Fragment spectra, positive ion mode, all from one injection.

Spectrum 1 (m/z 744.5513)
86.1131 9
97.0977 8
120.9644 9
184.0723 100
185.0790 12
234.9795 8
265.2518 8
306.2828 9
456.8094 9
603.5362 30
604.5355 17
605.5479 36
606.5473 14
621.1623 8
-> The ion is C41H79NO8P+. Class: Glycerophospholipids. Observed at 802 s.
Annotated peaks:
185.0790: C9H13O4+
265.2518: C18H33O+
603.5362: C39H71O4+ loss of C2H8NO4P
604.5355: C35H75NO4P+ loss of C6H4O4
605.5479: C39H73O4+ loss of C2H6NO4P

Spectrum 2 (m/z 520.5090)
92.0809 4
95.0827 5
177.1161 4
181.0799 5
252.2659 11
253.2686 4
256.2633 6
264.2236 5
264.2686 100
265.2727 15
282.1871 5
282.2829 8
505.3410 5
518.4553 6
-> Level 3: Cer 18:1;O2/16:0 | C34H67NO3 | [M+H-H2O]+. Observed at 754 s.
Annotated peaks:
252.2659: C17H34N+
256.2633: C16H34NO+
264.2686: C18H34N+

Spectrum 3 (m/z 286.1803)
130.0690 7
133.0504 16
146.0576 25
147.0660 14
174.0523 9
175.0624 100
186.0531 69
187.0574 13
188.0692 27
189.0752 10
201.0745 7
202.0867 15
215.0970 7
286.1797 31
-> Ion C18H24NO2+, likely [M+H]+ of C18H23NO2; structure open. Class: Quinolines and derivatives. Observed at 730 s.
Annotated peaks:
186.0531: C11H8NO2+ loss of C7H16
188.0692: C11H10NO2+ loss of C7H14
202.0867: C12H12NO2+ loss of C6H12
286.1797: C18H24NO2+ precursor
Structure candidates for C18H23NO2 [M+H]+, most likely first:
1-hydroxy-2-(non-1-en-1-yl)quinolin-4-one, CCCCCCCC=Cc1cc(=O)c2ccccc2n1O (0.30)
CCCCCCCC=Cc1[nH]c2ccccc2c(=O)c1O (in silico) (0.12)
not listed (0.58)

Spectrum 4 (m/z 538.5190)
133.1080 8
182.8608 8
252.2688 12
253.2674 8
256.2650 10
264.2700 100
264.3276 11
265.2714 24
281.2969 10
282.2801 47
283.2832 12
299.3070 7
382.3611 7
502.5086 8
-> Fragments are those of a ceramide. Mass fits Cer 18:1;O2/16:0, C34H67NO3, as [M+H]+. Observed at 749 s.
Annotated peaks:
252.2688: C17H34N+
264.2700: C18H34N+
282.2801: C18H36NO+

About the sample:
Organism listed for the study: Homo sapiens
Acquired on: maXis
Preparation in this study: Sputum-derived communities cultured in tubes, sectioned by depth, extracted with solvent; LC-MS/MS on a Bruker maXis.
Sample: material: sputum culture section
Project: 3D WinCF Tubes
